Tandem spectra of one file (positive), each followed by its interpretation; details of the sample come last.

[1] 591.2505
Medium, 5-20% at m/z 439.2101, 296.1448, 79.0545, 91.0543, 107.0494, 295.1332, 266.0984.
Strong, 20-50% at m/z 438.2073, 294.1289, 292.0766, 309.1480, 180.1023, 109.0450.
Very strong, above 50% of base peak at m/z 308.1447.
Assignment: Likely formula C33H35FN2O7 ([M+H]+, ion C33H36FN2O7+). RT 4.3 min.
Peak assignments: 266.0984 C17H13FNO+; 180.1023 C10H14NO2+; 109.0450 C7H6F+; 107.0494 C7H7O+; 91.0543 C7H7+

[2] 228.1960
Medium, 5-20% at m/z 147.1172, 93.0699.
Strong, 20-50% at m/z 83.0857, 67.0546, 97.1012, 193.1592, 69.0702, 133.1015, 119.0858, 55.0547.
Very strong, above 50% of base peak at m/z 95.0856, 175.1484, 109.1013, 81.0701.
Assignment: Composition C13H26NO2+; not identified further. Likely class: Fatty Acyls. RT 4.4 min.
Peak assignments: 193.1592 C13H21O+ (loss of H2O + NH3); 175.1484 C13H19+ (loss of 2 H2O + NH3); 147.1172 C11H15+ (loss of C2H11NO2); 133.1015 C10H13+ (loss of C3H13NO2); 119.0858 C9H11+; 109.1013 C8H13+; 97.1012 C7H13+; 95.0856 C7H11+; 93.0699 C7H9+; 83.0857 C6H11+; 81.0701 C6H9+; 69.0702 C5H9+; 67.0546 C5H7+; 55.0547 C4H7+

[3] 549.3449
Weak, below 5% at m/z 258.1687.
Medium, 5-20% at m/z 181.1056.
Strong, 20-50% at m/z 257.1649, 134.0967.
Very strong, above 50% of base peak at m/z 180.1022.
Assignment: No confident match or formula. RT 4.4 min.

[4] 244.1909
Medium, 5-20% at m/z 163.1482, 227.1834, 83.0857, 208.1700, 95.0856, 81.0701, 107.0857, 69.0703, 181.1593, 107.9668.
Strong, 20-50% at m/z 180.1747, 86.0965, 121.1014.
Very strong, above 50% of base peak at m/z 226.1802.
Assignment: Likely formula C13H25NO3 ([M+H]+, ion C13H26NO3+). RT 4.4 min.
Peak assignments: 226.1802 C13H24NO2+ (loss of H2O); 208.1700 C13H22NO+ (loss of 2 H2O); 181.1593 C12H21O+ (loss of CH5NO2); 180.1747 C12H22N+ (loss of CH2O2 + H2O); 163.1482 C12H19+ (loss of CH7NO3); 121.1014 C9H13+; 107.0857 C8H11+; 95.0856 C7H11+; 86.0965 C5H12N+; 83.0857 C6H11+; 81.0701 C6H9+; 69.0703 C5H9+
Structure candidates for C13H25NO3 [M+H]+, most likely first: 21% 13-amino-13-oxotridecanoic acid, NC(=O)CCCCCCCCCCCC(=O)O (in silico); 79% something else

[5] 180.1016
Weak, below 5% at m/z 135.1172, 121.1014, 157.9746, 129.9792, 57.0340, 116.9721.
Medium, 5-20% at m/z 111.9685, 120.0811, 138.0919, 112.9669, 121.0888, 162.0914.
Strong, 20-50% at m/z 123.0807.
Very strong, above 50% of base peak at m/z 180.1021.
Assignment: Composition C10H14NO2+; not identified further. RT 4.5 min.
Peak assignments: 180.1021 C10H14NO2+ (precursor); 162.0914 C10H12NO+ (loss of H2O); 138.0919 C8H12NO+ (loss of C2H2O); 123.0807 C8H11O+ (loss of C2H3NO); 121.1014 C9H13+ (loss of CHNO2); 121.0888 C8H11N+•; 120.0811 C8H10N+ (loss of C2H4O2); 57.0340 C3H5O+

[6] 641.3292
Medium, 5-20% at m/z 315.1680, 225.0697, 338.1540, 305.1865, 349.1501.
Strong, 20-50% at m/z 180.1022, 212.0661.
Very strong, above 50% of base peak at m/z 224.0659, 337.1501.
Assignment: Not annotated. RT 4.5 min.

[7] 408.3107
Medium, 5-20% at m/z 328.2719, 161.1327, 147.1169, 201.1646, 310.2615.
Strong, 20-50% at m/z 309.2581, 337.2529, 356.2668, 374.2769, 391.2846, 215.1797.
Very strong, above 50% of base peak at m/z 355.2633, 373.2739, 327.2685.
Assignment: Composition C24H42NO4+; not identified further. RT 4.5 min.
Peak assignments: 391.2846 C24H39O4+ (loss of NH3); 373.2739 C24H37O3+ (loss of H2O + NH3); 355.2633 C24H35O2+ (loss of 2 H2O + NH3); 337.2529 C24H33O+ (loss of H9NO3); 327.2685 C23H35O+ (loss of CH7NO3); 309.2581 C23H33+ (loss of CH9NO4); 215.1797 C16H23+; 201.1646 C15H21+; 161.1327 C12H17+; 147.1169 C11H15+

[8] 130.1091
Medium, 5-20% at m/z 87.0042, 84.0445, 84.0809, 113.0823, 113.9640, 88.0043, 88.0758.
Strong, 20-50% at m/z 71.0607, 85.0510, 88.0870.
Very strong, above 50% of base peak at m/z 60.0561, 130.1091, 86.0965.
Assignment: Likely formula C4H11N5 ([M+H]+, ion C4H12N5+). RT 4.5 min.
Peak assignments: 130.1091 C4H12N5+ (precursor); 113.0823 C4H9N4+ (loss of NH3); 88.0870 C3H10N3+ (loss of CH2N2); 71.0607 C3H7N2+ (loss of CH5N3)

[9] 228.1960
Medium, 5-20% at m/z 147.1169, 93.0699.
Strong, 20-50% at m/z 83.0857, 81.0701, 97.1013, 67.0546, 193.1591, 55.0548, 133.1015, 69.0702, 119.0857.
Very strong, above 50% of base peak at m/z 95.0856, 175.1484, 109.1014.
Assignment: Composition C13H26NO2+; not identified further. Likely class: Fatty Acyls. RT 4.5 min.
Peak assignments: 193.1591 C13H21O+ (loss of H2O + NH3); 175.1484 C13H19+ (loss of 2 H2O + NH3); 147.1169 C11H15+ (loss of C2H11NO2); 133.1015 C10H13+ (loss of C3H13NO2); 119.0857 C9H11+; 109.1014 C8H13+; 97.1013 C7H13+; 95.0856 C7H11+; 93.0699 C7H9+; 83.0857 C6H11+; 81.0701 C6H9+; 69.0702 C5H9+; 67.0546 C5H7+; 55.0548 C4H7+

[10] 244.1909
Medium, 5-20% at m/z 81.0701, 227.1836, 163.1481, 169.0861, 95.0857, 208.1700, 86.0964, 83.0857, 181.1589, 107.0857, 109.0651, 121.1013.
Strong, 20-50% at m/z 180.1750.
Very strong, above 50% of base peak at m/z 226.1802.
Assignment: Likely formula C13H25NO3 ([M+H]+, ion C13H26NO3+). RT 4.6 min.
Peak assignments: 226.1802 C13H24NO2+ (loss of H2O); 208.1700 C13H22NO+ (loss of 2 H2O); 181.1589 C12H21O+ (loss of CH5NO2); 180.1750 C12H22N+ (loss of CH2O2 + H2O); 163.1481 C12H19+ (loss of CH7NO3); 121.1013 C9H13+; 109.0651 C7H9O+; 107.0857 C8H11+; 95.0857 C7H11+; 86.0964 C5H12N+; 83.0857 C6H11+; 81.0701 C6H9+
Structure candidates for C13H25NO3 [M+H]+, most likely first: 21% 13-amino-13-oxotridecanoic acid, NC(=O)CCCCCCCCCCCC(=O)O (in silico); 79% something else

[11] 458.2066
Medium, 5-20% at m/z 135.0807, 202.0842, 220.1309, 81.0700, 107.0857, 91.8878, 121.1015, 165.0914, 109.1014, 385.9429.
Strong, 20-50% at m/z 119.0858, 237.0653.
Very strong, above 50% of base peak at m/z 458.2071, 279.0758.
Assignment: Fosinoprilat, O=C(O)C1CC(C2CCCCC2)CN1C(=O)CP(=O)(O)CCCCc1ccccc1; C23H34NO5P, [M+Na]+. No standard was run. RT 4.6 min.
Peak assignments: 458.2071 C23H34NNaO5P+ (precursor); 279.0758 C12H17NaO4P+; 237.0653 C10H15NaO3P+; 220.1309 C11H19NNaO2+; 165.0914 C10H13O2+; 135.0807 C9H11O+; 121.1015 C9H13+ (piece *CCCc1ccccc1); 119.0858 C9H11+ (piece *CCCc1ccccc1); 109.1014 C8H13+; 107.0857 C8H11+ (piece *CCc1ccccc1); 81.0700 C6H9+
Structure candidates for C23H34NO5P [M+Na]+, most likely first: 100% Fosinoprilat, O=C(O)C1CC(C2CCCCC2)CN1C(=O)CP(=O)(O)CCCCc1ccccc1; 0% something else

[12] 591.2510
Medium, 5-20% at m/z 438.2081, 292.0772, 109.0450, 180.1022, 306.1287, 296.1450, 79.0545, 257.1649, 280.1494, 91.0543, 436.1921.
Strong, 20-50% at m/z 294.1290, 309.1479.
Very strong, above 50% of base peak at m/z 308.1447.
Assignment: Likely formula C33H35FN2O7 ([M+H]+, ion C33H36FN2O7+). RT 4.7 min.
Peak assignments: 280.1494 C19H19FN+; 257.1649 C16H21N2O+; 180.1022 C10H14NO2+; 109.0450 C7H6F+; 91.0543 C7H7+

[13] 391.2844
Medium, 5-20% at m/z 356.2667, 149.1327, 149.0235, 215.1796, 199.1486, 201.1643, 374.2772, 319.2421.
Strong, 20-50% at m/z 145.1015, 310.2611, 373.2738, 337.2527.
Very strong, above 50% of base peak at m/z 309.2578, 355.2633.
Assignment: [M+H]+, C24H38O4, C1CC(O)CC2CCC3C(CC(=O)C4(C)C(C(C)CCC(=O)O)CCC34)C12C, 12-Ketolithocholic acid [level 2] Isomers are not excluded. RT 4.7 min.
Peak assignments: 373.2738 C24H37O3+ (loss of H2O); 355.2633 C24H35O2+ (loss of 2 H2O); 337.2527 C24H33O+ (loss of 3 H2O); 319.2421 C24H31+ (loss of H8O4); 309.2578 C23H33+ (loss of CH6O4); 215.1796 C16H23+; 201.1643 C15H21+; 199.1486 C15H19+; 149.1327 C11H17+; 145.1015 C11H13+

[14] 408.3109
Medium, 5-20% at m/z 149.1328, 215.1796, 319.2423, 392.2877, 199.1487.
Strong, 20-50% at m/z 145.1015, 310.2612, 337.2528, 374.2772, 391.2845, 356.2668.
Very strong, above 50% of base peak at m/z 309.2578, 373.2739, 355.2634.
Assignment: Level 3: C24H38O4 | [M+NH4]+ | 12-Ketolithocholic acid or isomer | CC(CCC(=O)O)C1CCC2C3CCC4CC(O)CCC4(C)C3CC(=O)C12C. RT 4.7 min.
Peak assignments: 391.2845 C24H39O4+ (loss of NH3); 373.2739 C24H37O3+ (loss of H2O + NH3); 355.2634 C24H35O2+ (loss of 2 H2O + NH3); 337.2528 C24H33O+ (loss of H9NO3); 309.2578 C23H33+ (loss of CH9NO4); 215.1796 C16H23+; 199.1487 C15H19+; 149.1328 C11H17+; 145.1015 C11H13+

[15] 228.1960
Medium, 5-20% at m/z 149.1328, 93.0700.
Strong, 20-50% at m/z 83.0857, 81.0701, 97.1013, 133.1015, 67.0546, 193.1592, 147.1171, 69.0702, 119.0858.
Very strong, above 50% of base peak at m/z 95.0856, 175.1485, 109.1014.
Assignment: Composition C13H26NO2+; not identified further. RT 4.7 min.
Peak assignments: 193.1592 C13H21O+ (loss of H2O + NH3); 175.1485 C13H19+ (loss of 2 H2O + NH3); 149.1328 C11H17+ (loss of C2H9NO2); 147.1171 C11H15+ (loss of C2H11NO2); 133.1015 C10H13+ (loss of C3H13NO2); 119.0858 C9H11+; 109.1014 C8H13+; 97.1013 C7H13+; 95.0856 C7H11+; 93.0700 C7H9+; 83.0857 C6H11+; 81.0701 C6H9+; 69.0702 C5H9+; 67.0546 C5H7+

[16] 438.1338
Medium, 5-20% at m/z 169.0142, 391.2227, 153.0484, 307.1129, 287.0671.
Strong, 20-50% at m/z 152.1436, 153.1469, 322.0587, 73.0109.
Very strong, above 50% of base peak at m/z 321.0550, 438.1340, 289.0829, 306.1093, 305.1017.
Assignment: Unknown. RT 4.7 min.

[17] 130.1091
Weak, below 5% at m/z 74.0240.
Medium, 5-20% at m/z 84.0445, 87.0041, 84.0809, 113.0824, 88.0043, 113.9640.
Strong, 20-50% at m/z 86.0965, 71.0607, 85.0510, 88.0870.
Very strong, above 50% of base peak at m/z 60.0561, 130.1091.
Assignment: Likely formula C4H11N5 ([M+H]+, ion C4H12N5+). RT 4.8 min.
Peak assignments: 130.1091 C4H12N5+ (precursor); 113.0824 C4H9N4+ (loss of NH3); 88.0870 C3H10N3+ (loss of CH2N2); 71.0607 C3H7N2+ (loss of CH5N3)

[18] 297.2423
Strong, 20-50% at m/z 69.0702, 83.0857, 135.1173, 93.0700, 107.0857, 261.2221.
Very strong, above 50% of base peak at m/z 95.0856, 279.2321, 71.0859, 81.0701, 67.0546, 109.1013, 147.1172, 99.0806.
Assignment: Composition C18H33O3+; not identified further. May be an in-source fragment. RT 4.8 min.
Peak assignments: 279.2321 C18H31O2+ (loss of H2O); 261.2221 C18H29O+ (loss of 2 H2O); 147.1172 C11H15+; 135.1173 C10H15+; 109.1013 C8H13+; 107.0857 C8H11+; 99.0806 C6H11O+; 95.0856 C7H11+; 93.0700 C7H9+; 83.0857 C6H11+; 81.0701 C6H9+; 71.0859 C5H11+; 69.0702 C5H9+; 67.0546 C5H7+

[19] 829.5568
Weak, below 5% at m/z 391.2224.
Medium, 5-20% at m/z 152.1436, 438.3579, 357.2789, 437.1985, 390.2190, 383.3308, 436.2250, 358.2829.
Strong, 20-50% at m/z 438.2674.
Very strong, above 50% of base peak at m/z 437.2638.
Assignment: Unknown. RT 4.9 min.

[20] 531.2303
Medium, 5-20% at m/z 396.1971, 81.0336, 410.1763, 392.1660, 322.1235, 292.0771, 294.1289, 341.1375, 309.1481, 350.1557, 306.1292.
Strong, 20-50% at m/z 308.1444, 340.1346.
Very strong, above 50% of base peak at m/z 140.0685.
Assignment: Not annotated. RT 5.0 min.

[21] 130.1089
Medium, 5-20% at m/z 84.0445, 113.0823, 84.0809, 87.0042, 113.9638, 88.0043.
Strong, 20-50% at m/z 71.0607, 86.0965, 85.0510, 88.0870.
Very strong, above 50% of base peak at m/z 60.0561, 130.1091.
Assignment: Likely formula C4H11N5 ([M+H]+, ion C4H12N5+). RT 5.0 min.
Peak assignments: 130.1091 C4H12N5+ (precursor); 113.0823 C4H9N4+ (loss of NH3); 88.0870 C3H10N3+ (loss of CH2N2); 71.0607 C3H7N2+ (loss of CH5N3)

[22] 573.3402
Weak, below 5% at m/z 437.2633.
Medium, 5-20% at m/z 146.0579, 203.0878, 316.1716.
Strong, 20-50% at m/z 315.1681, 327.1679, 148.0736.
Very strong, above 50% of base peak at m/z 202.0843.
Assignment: Unknown. RT 5.0 min.

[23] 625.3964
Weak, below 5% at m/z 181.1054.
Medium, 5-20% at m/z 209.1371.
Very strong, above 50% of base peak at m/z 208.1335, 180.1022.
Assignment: Unassigned. RT 5.0 min.

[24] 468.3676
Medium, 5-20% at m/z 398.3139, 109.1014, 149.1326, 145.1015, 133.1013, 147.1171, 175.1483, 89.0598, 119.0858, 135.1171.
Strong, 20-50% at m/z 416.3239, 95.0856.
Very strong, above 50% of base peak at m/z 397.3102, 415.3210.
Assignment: Composition C27H50NO5+; not identified further. Likely class: Steroids and steroid derivatives. RT 5.0 min.
Peak assignments: 415.3210 C27H43O3+ (loss of 2 H2O + NH3); 397.3102 C27H41O2+ (loss of H9NO3); 175.1483 C13H19+; 149.1326 C11H17+; 147.1171 C11H15+; 145.1015 C11H13+; 135.1171 C10H15+; 133.1013 C10H13+; 119.0858 C9H11+; 109.1014 C8H13+; 95.0856 C7H11+

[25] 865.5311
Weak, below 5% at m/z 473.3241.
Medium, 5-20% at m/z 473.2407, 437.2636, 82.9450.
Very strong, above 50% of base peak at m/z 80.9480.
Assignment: No confident match or formula. RT 5.0 min.

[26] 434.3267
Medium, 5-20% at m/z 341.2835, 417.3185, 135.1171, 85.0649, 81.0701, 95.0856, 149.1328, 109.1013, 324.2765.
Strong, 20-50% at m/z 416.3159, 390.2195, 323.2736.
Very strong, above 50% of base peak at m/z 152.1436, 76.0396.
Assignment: [M+H]+ of C26H43NO4: Glycolithocholic acid, CC(CCC(=O)NCC(=O)O)C1CCC2C3CCC4CC(O)CCC4(C)C3CCC12C, or an isomer much like it. RT 5.0 min.
Peak assignments: 416.3159 C26H42NO3+ (loss of H2O); 341.2835 C24H37O+ (loss of C2H7NO3); 323.2736 C24H35+; 152.1436 C10H18N+; 149.1328 C11H17+; 135.1171 C10H15+; 109.1013 C8H13+; 95.0856 C7H11+; 85.0649 C5H9O+; 81.0701 C6H9+; 76.0396 C2H6NO2+
Structure candidates for C26H43NO4 [M+H]+, most likely first: 30% Glycolithocholic acid, CC(CCC(=O)NCC(=O)O)C1CCC2C3CCC4CC(O)CCC4(C)C3CCC12C; 4% CC(CC(O)C(=O)NCC(=O)O)C1CCC2C3CCC4CCCCC4(C)C3CCC12C; 66% something else

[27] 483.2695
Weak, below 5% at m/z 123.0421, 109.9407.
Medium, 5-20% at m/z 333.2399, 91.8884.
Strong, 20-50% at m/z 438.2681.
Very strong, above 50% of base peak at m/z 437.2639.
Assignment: Unassigned. RT 5.1 min.

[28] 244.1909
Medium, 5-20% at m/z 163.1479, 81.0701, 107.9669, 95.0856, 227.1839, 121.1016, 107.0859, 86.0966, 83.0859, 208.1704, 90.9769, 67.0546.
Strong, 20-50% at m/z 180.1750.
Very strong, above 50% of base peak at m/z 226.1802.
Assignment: Likely formula C13H25NO3 ([M+H]+, ion C13H26NO3+). Likely class: Fatty Acyls. RT 5.1 min.
Peak assignments: 226.1802 C13H24NO2+ (loss of H2O); 208.1704 C13H22NO+ (loss of 2 H2O); 180.1750 C12H22N+ (loss of CH2O2 + H2O); 163.1479 C12H19+ (loss of CH7NO3); 121.1016 C9H13+; 107.0859 C8H11+; 95.0856 C7H11+; 86.0966 C5H12N+; 83.0859 C6H11+; 81.0701 C6H9+; 67.0546 C5H7+
Structure candidates for C13H25NO3 [M+H]+, most likely first: 21% 13-amino-13-oxotridecanoic acid, NC(=O)CCCCCCCCCCCC(=O)O (in silico); 79% something else

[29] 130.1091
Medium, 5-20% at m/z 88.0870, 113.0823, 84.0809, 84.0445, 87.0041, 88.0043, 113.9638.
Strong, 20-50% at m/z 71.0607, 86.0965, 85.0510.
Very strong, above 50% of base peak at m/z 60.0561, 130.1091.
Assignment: Likely formula C4H11N5 ([M+H]+, ion C4H12N5+). Likely class: Organonitrogen compounds. RT 5.1 min.
Peak assignments: 130.1091 C4H12N5+ (precursor); 113.0823 C4H9N4+ (loss of NH3); 88.0870 C3H10N3+ (loss of CH2N2); 71.0607 C3H7N2+ (loss of CH5N3)

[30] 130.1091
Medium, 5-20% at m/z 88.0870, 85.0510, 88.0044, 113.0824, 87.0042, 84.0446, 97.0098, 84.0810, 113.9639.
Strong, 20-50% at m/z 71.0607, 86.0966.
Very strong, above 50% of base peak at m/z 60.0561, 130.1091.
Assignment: Likely formula C4H11N5 ([M+H]+, ion C4H12N5+). RT 5.3 min.
Peak assignments: 130.1091 C4H12N5+ (precursor); 113.0824 C4H9N4+ (loss of NH3); 88.0870 C3H10N3+ (loss of CH2N2); 71.0607 C3H7N2+ (loss of CH5N3)

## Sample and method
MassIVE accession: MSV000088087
